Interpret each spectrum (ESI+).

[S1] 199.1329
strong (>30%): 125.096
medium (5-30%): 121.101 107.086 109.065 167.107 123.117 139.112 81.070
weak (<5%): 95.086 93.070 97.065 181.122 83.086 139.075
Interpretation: Ion C11H19O3+, likely [M+H]+ of C11H18O3; structure open. RT = 7.7 min.
Fragment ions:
  81.070: C6H9+
  107.086: C8H11+ loss of C3H8O3
  109.065: C7H9O+ loss of C4H10O2
  121.101: C9H13+ loss of C2H6O3
  123.117: C9H15+ loss of C2H4O3
  125.096: C8H13O+ loss of C3H6O2
  139.112: C9H15O+ loss of C2H4O2
  167.107: C10H15O2+ loss of CH4O

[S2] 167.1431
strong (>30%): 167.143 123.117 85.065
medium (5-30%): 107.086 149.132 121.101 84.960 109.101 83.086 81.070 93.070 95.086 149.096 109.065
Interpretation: Ion formula C11H19O+; adduct and structure open. RT = 7.3 min.
Fragment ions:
  81.070: C6H9+ loss of C5H10O
  83.086: C6H11+ loss of C5H8O
  85.065: C5H9O+ loss of C6H10
  93.070: C7H9+ loss of C4H10O
  95.086: C7H11+ loss of C4H8O
  107.086: C8H11+ loss of C3H8O
  109.065: C7H9O+ loss of C4H10
  109.101: C8H13+ loss of C3H6O
  121.101: C9H13+ loss of C2H6O
  123.117: C9H15+ loss of C2H4O
  149.132: C11H17+ loss of H2O
  167.143: C11H19O+ precursor

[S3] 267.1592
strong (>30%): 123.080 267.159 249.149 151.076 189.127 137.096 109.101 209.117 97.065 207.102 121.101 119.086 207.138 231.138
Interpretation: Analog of parthenolide (C=C1C(=O)OC2C1CCC(C)=CCCC1(C)OC21); mass difference +18.0106, +H2O. (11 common, 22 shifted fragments) That gives C15H23O4+. The scaffold is a hypothesis. RT = 6.9 min.
Fragment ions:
  97.065: C6H9O+
  109.101: C8H13+
  119.086: C9H11+
  121.101: C9H13+
  123.080: C8H11O+
  137.096: C9H13O+
  151.076: C9H11O2+
  189.127: C13H17O+ loss of C2H6O3
  207.102: C12H15O3+ loss of C3H8O
  207.138: C13H19O2+ loss of C2H4O2
  209.117: C12H17O3+ loss of C3H6O
  231.138: C15H19O2+ loss of 2 H2O
  249.149: C15H21O3+ loss of H2O
  267.159: C15H23O4+ precursor

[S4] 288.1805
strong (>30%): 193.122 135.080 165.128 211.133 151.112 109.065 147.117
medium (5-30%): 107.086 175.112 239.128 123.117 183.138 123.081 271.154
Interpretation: Ion formula C14H26NO5+; adduct and structure open. RT = 7.0 min.
Fragment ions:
  107.086: C8H11+
  109.065: C7H9O+
  123.081: C8H11O+
  123.117: C9H15+
  135.080: C9H11O+
  147.117: C11H15+
  151.112: C10H15O+
  165.128: C11H17O+
  175.112: C12H15O+
  183.138: C11H19O2+
  193.122: C12H17O2+ loss of C2H9NO3
  211.133: C12H19O3+ loss of C2H7NO2
  239.128: C13H19O4+ loss of CH7NO
  271.154: C14H23O5+ loss of NH3

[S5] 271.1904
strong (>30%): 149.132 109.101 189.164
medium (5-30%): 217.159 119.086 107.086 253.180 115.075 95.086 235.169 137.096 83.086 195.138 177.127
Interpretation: Ion formula C15H27O4+; adduct and structure open. RT = 7.7 min.
Fragment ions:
  83.086: C6H11+
  95.086: C7H11+
  107.086: C8H11+
  109.101: C8H13+
  115.075: C6H11O2+
  119.086: C9H11+
  137.096: C9H13O+
  149.132: C11H17+
  177.127: C12H17O+ loss of C3H10O3
  189.164: C14H21+ loss of CH6O4
  195.138: C12H19O2+ loss of C3H8O2
  217.159: C15H21O+ loss of 3 H2O
  235.169: C15H23O2+ loss of 2 H2O
  253.180: C15H25O3+ loss of H2O

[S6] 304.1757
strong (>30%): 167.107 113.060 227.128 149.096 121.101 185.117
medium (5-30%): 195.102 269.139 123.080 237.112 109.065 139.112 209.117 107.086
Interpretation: Ion C14H26NO6+, likely [M+NH4]+ of C14H22O6; structure open. RT = 7.3 min.
Fragment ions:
  107.086: C8H11+
  109.065: C7H9O+
  113.060: C6H9O2+
  121.101: C9H13+
  123.080: C8H11O+
  139.112: C9H15O+
  149.096: C10H13O+
  167.107: C10H15O2+
  185.117: C10H17O3+
  195.102: C11H15O3+
  209.117: C12H17O3+ loss of C2H9NO3
  227.128: C12H19O4+ loss of C2H7NO2
  237.112: C13H17O4+ loss of CH9NO2
  269.139: C14H21O5+ loss of H2O + NH3

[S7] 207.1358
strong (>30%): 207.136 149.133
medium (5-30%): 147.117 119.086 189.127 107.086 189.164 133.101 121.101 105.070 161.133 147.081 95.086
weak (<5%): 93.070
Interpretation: Ion formula C11H20NaO2+; adduct and structure open. Another ion of the same compound would help confirm this. RT = 7.3 min.
Fragment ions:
  93.070: C7H9+
  95.086: C7H11+
  105.070: C8H9+
  107.086: C8H11+
  119.086: C9H11+ loss of C2H9NaO2
  121.101: C9H13+ loss of C2H7NaO2
  133.101: C10H13+ loss of CH7NaO2
  147.117: C11H15+ loss of H5NaO2
  149.133: C11H17+ loss of H3NaO2
  207.136: C11H20NaO2+ precursor

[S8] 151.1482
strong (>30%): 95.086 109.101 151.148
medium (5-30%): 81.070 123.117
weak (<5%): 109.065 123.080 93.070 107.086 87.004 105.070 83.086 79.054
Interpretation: Ion formula C11H19+; adduct and structure open. RT = 7.8 min.
Fragment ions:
  81.070: C6H9+ loss of C5H10
  95.086: C7H11+ loss of C4H8
  109.101: C8H13+ loss of C3H6
  123.117: C9H15+ loss of C2H4
  151.148: C11H19+ precursor

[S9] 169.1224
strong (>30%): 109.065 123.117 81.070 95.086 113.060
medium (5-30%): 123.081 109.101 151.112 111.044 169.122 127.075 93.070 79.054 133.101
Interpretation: Ion formula C10H17O2+; adduct and structure open. RT = 7.5 min.
Fragment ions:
  79.054: C6H7+ loss of C4H10O2
  81.070: C6H9+ loss of C4H8O2
  93.070: C7H9+ loss of C3H8O2
  95.086: C7H11+ loss of C3H6O2
  109.065: C7H9O+ loss of C3H8O
  109.101: C8H13+ loss of C2H4O2
  111.044: C6H7O2+ loss of C4H10
  113.060: C6H9O2+ loss of C4H8
  123.081: C8H11O+ loss of C2H6O
  123.117: C9H15+ loss of CH2O2
  127.075: C7H11O2+ loss of C3H6
  133.101: C10H13+ loss of 2 H2O
  151.112: C10H15O+ loss of H2O
  169.122: C10H17O2+ precursor

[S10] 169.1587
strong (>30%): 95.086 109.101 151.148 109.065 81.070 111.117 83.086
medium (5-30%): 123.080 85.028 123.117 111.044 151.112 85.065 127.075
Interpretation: Ion C11H21O+, likely [M+H]+ of C11H20O; structure open. RT = 7.8 min.
Fragment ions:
  81.070: C6H9+ loss of C5H12O
  83.086: C6H11+ loss of C5H10O
  85.065: C5H9O+ loss of C6H12
  95.086: C7H11+ loss of C4H10O
  109.101: C8H13+ loss of C3H8O
  111.117: C8H15+ loss of C3H6O
  123.117: C9H15+ loss of C2H6O
  151.148: C11H19+ loss of H2O
Candidates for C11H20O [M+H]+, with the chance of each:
  4,8-Dimethylnona-3,7-dien-2-ol, CC(C)=CCCC(C)=CC(C)O 9%
  5,7-dimethylnon-5-en-2-one, CCC(C)C=C(C)CCC(C)=O 7%
  6,8-dimethylnon-5-en-2-one, CC(=O)CCC=C(C)CC(C)C 6%
  5-methyldec-5-en-2-one, CCCCC=C(C)CCC(C)=O 6%
  something else 72%

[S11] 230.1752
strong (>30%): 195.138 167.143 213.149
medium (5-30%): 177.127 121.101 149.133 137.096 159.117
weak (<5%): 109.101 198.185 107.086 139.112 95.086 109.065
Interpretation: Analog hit: gamma-Octanolactone | CCCCC1CCC(=O)O1 | [M+NH4]+ | delta +70.0419 | +C4H6O. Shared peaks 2, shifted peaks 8. Ion C12H24NO3+, neutral C12H20O3. The formula is firmer than the structure. RT = 7.0 min.
Fragment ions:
  107.086: C8H11+
  137.096: C9H13O+ loss of C3H11NO2
  139.112: C9H15O+ loss of C3H9NO2
  167.143: C11H19O+ loss of CH5NO2
  177.127: C12H17O+ loss of 2 H2O + NH3
  195.138: C12H19O2+ loss of H2O + NH3
  213.149: C12H21O3+ loss of NH3

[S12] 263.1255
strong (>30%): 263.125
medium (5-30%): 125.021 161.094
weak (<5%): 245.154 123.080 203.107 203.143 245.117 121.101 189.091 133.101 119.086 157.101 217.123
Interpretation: Ion C13H20NaO4+, likely [M+Na]+ of C13H20O4; structure open. RT = 8.2 min.
Fragment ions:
  119.086: C9H11+
  121.101: C9H13+
  123.080: C8H11O+
  125.021: C4H6NaO3+
  133.101: C10H13+
  157.101: C12H13+
  161.094: C9H14NaO+
  189.091: C12H13O2+ loss of CH7NaO2
  203.107: C13H15O2+ loss of H5NaO2
  263.125: C13H20NaO4+ precursor

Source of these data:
Source given for the study: environmental samples
MS platform: Q Exactive
Study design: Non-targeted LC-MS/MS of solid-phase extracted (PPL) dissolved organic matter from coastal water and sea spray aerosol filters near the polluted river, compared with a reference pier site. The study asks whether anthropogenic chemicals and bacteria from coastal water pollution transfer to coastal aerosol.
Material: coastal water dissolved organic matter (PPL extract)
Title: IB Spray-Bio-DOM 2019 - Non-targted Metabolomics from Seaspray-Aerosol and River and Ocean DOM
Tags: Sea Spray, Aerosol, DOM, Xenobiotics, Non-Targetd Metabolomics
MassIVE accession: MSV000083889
